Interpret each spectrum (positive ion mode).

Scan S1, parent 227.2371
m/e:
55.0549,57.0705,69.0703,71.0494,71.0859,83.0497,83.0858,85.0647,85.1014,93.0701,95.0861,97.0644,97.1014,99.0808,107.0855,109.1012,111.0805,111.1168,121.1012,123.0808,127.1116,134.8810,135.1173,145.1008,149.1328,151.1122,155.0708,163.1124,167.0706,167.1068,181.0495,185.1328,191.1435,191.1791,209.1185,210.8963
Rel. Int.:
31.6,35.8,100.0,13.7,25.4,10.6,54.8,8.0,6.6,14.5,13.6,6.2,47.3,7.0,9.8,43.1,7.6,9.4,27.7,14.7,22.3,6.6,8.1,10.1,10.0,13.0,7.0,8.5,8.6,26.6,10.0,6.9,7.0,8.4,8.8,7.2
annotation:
C4H7+ loss of C11H24O,C4H9+ loss of C11H22O,C5H9+ loss of C10H22O,C4H7O+ loss of C11H24,C5H11+ loss of C10H20O,-,C6H11+ loss of C9H20O,C5H9O+ loss of C10H22,C6H13+ loss of C9H18O,-,C7H11+ loss of C8H20O,-,C7H13+ loss of C8H18O,C6H11O+ loss of C9H20,-,C8H13+ loss of C7H18O,-,C8H15+ loss of C7H16O,-,-,C8H15O+ loss of C7H16,-,-,-,-,-,-,-,-,-,-,-,-,-,-,-
Call: Likely formula C15H30O ([M+H]+, ion C15H31O+). Estimated probability 0.91. RT 19 s.

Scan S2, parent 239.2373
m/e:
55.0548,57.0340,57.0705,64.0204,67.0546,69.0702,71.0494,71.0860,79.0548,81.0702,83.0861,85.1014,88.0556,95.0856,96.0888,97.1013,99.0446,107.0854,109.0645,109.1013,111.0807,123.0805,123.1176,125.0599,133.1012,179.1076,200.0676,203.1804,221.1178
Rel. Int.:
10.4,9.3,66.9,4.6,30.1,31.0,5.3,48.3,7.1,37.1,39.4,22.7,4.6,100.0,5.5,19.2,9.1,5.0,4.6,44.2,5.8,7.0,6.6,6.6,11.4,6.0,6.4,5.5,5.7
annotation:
C4H7+ loss of C12H24O,C3H5O+ loss of C13H26,C4H9+ loss of C12H22O,-,C5H7+ loss of C11H24O,C5H9+ loss of C11H22O,C4H7O+ loss of C12H24,C5H11+ loss of C11H20O,C6H7+ loss of C10H24O,C6H9+ loss of C10H22O,C6H11+ loss of C10H20O,C6H13+ loss of C10H18O,-,C7H11+ loss of C9H20O,-,C7H13+ loss of C9H18O,-,-,-,C8H13+ loss of C8H18O,-,-,C9H15+ loss of C7H16O,-,-,-,-,-,-
Call: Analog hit: stearic acid | CCCCCCCCCCCCCCCCCC(=O)O | [M+H-H2O]+ | delta -28.0313 | -C2H4. That gives C16H31O+. The scaffold is a hypothesis. RT 26 s.

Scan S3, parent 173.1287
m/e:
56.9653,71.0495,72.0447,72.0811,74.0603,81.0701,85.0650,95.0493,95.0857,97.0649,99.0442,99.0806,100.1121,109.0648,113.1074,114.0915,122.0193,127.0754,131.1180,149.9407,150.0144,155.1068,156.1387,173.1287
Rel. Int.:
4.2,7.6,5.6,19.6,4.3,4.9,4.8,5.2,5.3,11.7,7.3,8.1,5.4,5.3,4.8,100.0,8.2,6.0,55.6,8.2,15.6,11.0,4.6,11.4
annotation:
-,C4H7O+ loss of C4H10N2O,C3H6NO+ loss of C5H11NO,C4H10N+ loss of C4H7NO2,-,C6H9+ loss of C2H8N2O2,C5H9O+ loss of C3H8N2O,C6H7O+ loss of C2H10N2O,-,C6H9O+ loss of C2H8N2O,C5H7O2+ loss of C3H10N2,-,C6H14N+ loss of C2H3NO2,C7H9O+ loss of CH8N2O,C6H13N2+ loss of C2H4O2,C6H12NO+ loss of C2H5NO,-,C7H11O2+ loss of CH6N2,C6H15N2O+ loss of C2H2O,-,-,-,-,C8H17N2O2+ (precursor)
Call: [M+H]+ of C8H16N2O2. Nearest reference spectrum N-(4-acetamidobutyl)acetamide, CC(=O)NCCCCNC(C)=O; the fit is partial, so an isomer is as likely. RT 35 s.

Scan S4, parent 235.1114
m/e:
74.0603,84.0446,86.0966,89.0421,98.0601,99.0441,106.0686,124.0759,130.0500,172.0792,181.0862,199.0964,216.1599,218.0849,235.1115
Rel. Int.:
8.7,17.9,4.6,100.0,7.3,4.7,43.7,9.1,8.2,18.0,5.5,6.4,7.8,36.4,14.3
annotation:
C3H8NO+ loss of C6H11NO2S,C4H6NO+ loss of C5H13NO2S,C5H12N+ loss of C4H7NO3S,C4H9S+ loss of C5H10N2O3,C5H8NO+ loss of C4H11NO2S,C5H7O2+ loss of C4H12N2OS,C4H12NS+ loss of C5H7NO3,C7H10NO+ loss of C2H9NO2S,C5H8NO3+ loss of C4H11NS,C8H14NOS+ loss of CH5NO2,-,-,-,C9H16NO3S+ loss of NH3,C9H19N2O3S+ (precursor)
Call: Likely formula C9H18N2O3S ([M+H]+, ion C9H19N2O3S+). Likely class: Carboxylic acids and derivatives. Estimated probability 0.97. RT 37 s.
Chance of each structure for C9H18N2O3S [M+H]+: CSCCCNC(=O)CCC(N)C(=O)O (in silico) (20%); CSCCCNC(CCC(N)=O)C(=O)O (3%); not listed (77%)

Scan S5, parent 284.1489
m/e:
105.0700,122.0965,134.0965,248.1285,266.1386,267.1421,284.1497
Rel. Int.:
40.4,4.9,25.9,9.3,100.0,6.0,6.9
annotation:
C8H9+ loss of C6H13NO5,C8H12N+ loss of C6H10O5,C9H12N+ loss of C5H10O5,C14H18NO3+ loss of 2 H2O,C14H20NO4+ loss of H2O,-,C14H22NO5+ (precursor)
Call: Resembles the [M+H]+ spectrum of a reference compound (OCC(O)C(O)C(O)CNCCc1ccccc1, m/z 256.1543); the precursor differs by +CO. Ion C14H22NO5+, neutral C14H21NO5. RT 40 s.

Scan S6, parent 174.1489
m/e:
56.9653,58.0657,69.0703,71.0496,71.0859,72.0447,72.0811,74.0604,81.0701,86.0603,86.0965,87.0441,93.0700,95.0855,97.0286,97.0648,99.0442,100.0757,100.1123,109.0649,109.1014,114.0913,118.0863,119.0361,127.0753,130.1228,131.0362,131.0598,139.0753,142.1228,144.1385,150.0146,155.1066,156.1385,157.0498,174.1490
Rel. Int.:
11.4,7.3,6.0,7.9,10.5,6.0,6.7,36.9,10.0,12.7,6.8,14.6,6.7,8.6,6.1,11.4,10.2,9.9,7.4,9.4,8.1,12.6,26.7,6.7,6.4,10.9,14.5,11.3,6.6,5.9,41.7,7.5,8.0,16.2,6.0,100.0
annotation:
-,-,C5H9+ loss of C4H11NO2,C4H7O+ loss of C5H13NO,C5H11+ loss of C4H9NO2,-,-,-,C6H9+ loss of C3H11NO2,-,-,C4H7O2+ loss of C5H13N,C7H9+ loss of C2H11NO2,C7H11+ loss of C2H9NO2,-,C6H9O+ loss of C3H11NO,-,-,-,-,C8H13+ loss of CH7NO2,-,-,-,-,-,-,-,-,-,-,-,-,C9H18NO+ loss of H2O,-,C9H20NO2+ (precursor)
Call: The ion is C9H20NO2+. Estimated probability 1.00. RT 41 s.

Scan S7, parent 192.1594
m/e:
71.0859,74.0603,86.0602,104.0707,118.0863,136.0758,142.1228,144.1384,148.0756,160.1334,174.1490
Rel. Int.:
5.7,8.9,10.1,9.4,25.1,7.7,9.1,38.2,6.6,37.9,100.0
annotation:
C5H11+ loss of C4H11NO3,C3H8NO+ loss of C6H14O2,C4H8NO+ loss of C5H14O2,C4H10NO2+ loss of C5H12O,C5H12NO2+ loss of C4H10O,-,C8H16NO+ loss of CH6O2,C8H18NO+ loss of CH4O2,-,C8H18NO2+ loss of CH4O,C9H20NO2+ loss of H2O
Call: Likely formula C9H21NO3 ([M+H]+, ion C9H22NO3+). Estimated probability 0.94. RT 42 s.
Chance of each structure for C9H21NO3 [M+H]+: 2-(hydroxymethyl)-2-(3-methylbutylamino)propane-1,3-diol, CC(C)CCNC(CO)(CO)CO (24%); 2-(hydroxymethyl)-2-(pentan-2-ylamino)propane-1,3-diol, CCCC(C)NC(CO)(CO)CO (19%); 2-(hydroxymethyl)-2-(2-methylbutylamino)propane-1,3-diol, CCC(C)CNC(CO)(CO)CO (9%); 4-(3-methylbutylamino)butane-1,2,3-triol, CC(C)CCNCC(O)C(O)CO (3%); not listed (45%)

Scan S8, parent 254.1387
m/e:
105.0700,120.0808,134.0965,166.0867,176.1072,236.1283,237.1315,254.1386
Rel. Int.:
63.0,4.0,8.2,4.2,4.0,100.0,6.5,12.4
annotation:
C8H9+ loss of C5H11NO4,C8H10N+ loss of C5H10O4,C9H12N+ loss of C4H8O4,-,-,C13H18NO3+ loss of H2O,-,C13H20NO4+ (precursor)
Call: Level 3: related to the [M+H]+ ion of a known compound, OCC(O)C(O)C(O)CNCCc1ccccc1, with -H2 (-2.0157 Da). Ion C13H20NO4+, neutral C13H19NO4. Probably two fewer hydrogens (one more ring or double bond); the site is not known. The formula is firmer than the structure. RT 53 s.

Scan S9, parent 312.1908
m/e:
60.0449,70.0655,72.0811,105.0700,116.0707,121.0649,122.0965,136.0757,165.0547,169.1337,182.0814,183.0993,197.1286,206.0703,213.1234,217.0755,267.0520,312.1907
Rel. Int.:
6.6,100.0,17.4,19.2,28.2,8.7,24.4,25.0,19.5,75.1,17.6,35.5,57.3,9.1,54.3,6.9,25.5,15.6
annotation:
-,C4H8N+,C4H10N+,-,C5H10NO2+ loss of C10H16N2O2,-,-,-,-,C9H17N2O+ loss of C6H9NO3,-,-,C10H17N2O2+ loss of C5H9NO2,-,C10H17N2O3+ loss of C5H9NO,-,-,C15H26N3O4+ (precursor)
Call: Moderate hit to Val-pro-pro, CC(C)C(N)C(=O)N1CCCC1C(=O)N1CCCC1C(=O)O; C15H25N3O4 as [M+H]+. The formula is firmer than the structure. RT 54 s.

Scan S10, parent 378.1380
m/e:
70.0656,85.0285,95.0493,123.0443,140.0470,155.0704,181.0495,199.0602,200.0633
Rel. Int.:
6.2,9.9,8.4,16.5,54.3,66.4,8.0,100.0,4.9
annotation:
-,C4H5O2+,C6H7O+,C7H7O2+,C7H8O3+•,C8H11O3+,C9H9O4+ loss of C6H15NO6,C9H11O5+ loss of C6H13NO5,-
Call: The ion is C15H24NO10+. Likely class: Tannins. Estimated probability 1.00. RT 60 s.

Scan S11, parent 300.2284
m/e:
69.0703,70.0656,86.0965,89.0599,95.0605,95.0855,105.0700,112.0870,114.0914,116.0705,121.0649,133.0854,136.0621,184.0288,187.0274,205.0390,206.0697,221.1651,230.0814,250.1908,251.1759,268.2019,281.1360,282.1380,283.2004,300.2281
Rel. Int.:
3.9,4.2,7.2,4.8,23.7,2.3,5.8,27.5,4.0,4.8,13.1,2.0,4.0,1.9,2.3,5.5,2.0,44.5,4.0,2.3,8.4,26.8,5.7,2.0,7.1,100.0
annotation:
C5H9+,C4H8N+,C5H12N+,-,C5H7N2+,C7H11+,C8H9+ loss of C7H21N3O3,C5H10N3+ loss of C10H20O3,-,C5H10NO2+ loss of C10H20N2O,C8H9O+ loss of C7H21N3O2,-,-,-,-,-,-,C13H21N2O+ loss of C2H9NO2,-,C14H24N3O+ loss of CH6O2,C14H23N2O2+ loss of CH7NO,C14H26N3O2+ loss of CH4O,-,-,C15H27N2O3+ loss of NH3,C15H30N3O3+ (precursor)
Call: Best ion formula, uncertain: C15H30N3O3+. Estimated probability 0.78. RT 60 s.

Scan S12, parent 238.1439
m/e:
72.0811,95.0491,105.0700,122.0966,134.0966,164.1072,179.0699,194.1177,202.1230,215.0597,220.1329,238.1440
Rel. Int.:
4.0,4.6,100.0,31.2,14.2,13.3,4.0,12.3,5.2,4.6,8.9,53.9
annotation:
-,-,C8H9+ loss of C5H11NO3,C8H12N+ loss of C5H8O3,C9H12N+ loss of C4H8O3,C10H14NO+ loss of C3H6O2,-,-,C13H16NO+ loss of 2 H2O,-,C13H18NO2+ loss of H2O,C13H20NO3+ (precursor)
Call: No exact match. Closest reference: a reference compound, OCC(O)C(O)C(O)CNCCc1ccccc1 ([M+H]+ 256.1543), shifted by -18.0106 (-H2O). Ion formula C13H20NO3+. The formula is firmer than the structure. RT 78 s.

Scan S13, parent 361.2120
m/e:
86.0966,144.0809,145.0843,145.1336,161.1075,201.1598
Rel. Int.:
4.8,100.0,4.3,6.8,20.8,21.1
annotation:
C5H12N+,C10H10N+,-,C7H17N2O+,C10H13N2+,C10H21N2O2+ loss of C10H8O2
Call: Likely formula C20H28N2O4 ([M+H]+, ion C20H29N2O4+). Estimated probability 0.94. RT 83 s.
Chance of each structure for C20H28N2O4 [M+H]+: O=C(CCCCCCCC(O)C(=O)O)NCCc1c[nH]c2ccccc12 (in silico) (14%); O=C(O)CCCCCCC(O)CC(=O)NCCc1c[nH]c2ccccc12 (in silico) (5%); not listed (81%)

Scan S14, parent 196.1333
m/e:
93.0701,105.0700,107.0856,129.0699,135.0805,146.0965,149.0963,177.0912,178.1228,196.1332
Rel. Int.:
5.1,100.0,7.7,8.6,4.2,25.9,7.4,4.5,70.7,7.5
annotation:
C7H9+ loss of C4H9NO2,C8H9+ loss of C3H9NO2,C8H11+ loss of C3H7NO2,C10H9+ loss of CH9NO2,C9H11O+ loss of C2H7NO,C10H12N+ loss of CH6O2,C10H13O+ loss of CH5NO,-,C11H16NO+ loss of H2O,C11H18NO2+ (precursor)
Call: The ion is C11H18NO2+. Estimated probability 1.00. RT 83 s.

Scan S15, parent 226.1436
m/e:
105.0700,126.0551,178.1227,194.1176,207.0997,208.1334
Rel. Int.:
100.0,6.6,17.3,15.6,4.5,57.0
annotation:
C8H9+ loss of C4H11NO3,C6H8NO2+ loss of C6H12O,C11H16NO+ loss of CH4O2,C11H16NO2+ loss of CH4O,-,C12H18NO2+ loss of H2O
Call: Likely formula C12H19NO3 ([M+H]+, ion C12H20NO3+). Likely class: Benzene and substituted derivatives. Estimated probability 0.97. RT 86 s.

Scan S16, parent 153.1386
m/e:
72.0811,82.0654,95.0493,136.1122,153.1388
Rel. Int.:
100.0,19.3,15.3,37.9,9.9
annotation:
C4H10N+ loss of C5H7N,C5H8N+ loss of C4H9N,-,C9H14N+ loss of NH3,C9H17N2+ (precursor)
Call: The ion is C9H17N2+. Estimated probability 1.00. RT 87 s.

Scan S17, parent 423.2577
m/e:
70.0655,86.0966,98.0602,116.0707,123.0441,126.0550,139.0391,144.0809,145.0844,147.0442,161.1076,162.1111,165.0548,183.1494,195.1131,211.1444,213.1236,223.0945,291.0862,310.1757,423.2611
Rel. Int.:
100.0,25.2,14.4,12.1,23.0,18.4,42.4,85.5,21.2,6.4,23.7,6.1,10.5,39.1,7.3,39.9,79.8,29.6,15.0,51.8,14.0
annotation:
C4H8N+,C5H12N+,C5H8NO+,C5H10NO2+,C7H7O2+,C6H8NO2+,C7H7O3+,C10H10N+,-,C9H7O2+,C10H13N2+,-,C9H9O3+,C10H19N2O+,C10H15N2O2+,C11H19N2O2+,C10H17N2O3+,C10H13N3O3+•,-,C15H24N3O4+ loss of C6H11NO,C21H35N4O5+ (precursor)
Call: Likely formula C21H34N4O5 ([M+H]+, ion C21H35N4O5+). Likely class: Polypeptides. Estimated probability 0.98. RT 90 s.

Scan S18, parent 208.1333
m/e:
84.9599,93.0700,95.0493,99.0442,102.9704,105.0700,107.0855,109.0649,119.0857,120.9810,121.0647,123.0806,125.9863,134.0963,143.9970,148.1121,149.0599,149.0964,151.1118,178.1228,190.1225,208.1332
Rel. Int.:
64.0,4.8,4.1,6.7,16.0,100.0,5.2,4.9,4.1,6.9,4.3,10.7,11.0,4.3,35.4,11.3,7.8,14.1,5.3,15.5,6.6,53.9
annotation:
-,C7H9+ loss of C5H9NO2,C6H7O+ loss of C6H11NO,C5H7O2+ loss of C7H11N,-,C8H9+ loss of C4H9NO2,C8H11+ loss of C4H7NO2,C7H9O+ loss of C5H9NO,C9H11+ loss of C3H7NO2,-,C8H9O+ loss of C4H9NO,-,-,C9H12N+ loss of C3H6O2,-,C10H14N+ loss of C2H4O2,C9H9O2+ loss of C3H9N,C10H13O+ loss of C2H5NO,C10H15O+ loss of C2H3NO,C11H16NO+ loss of CH2O,C12H16NO+ loss of H2O,C12H18NO2+ (precursor)
Call: The ion is C12H18NO2+. Estimated probability 1.00. RT 94 s.

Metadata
Sample origin: Homo sapiens
Acquired on: Q Exactive
Material: vagina
Method: C18 positive ESI, Q Exactive
Clinical group: healthy
Extract: ethanol-water (9:1)
Title: Amerindians UrbanizationGradient
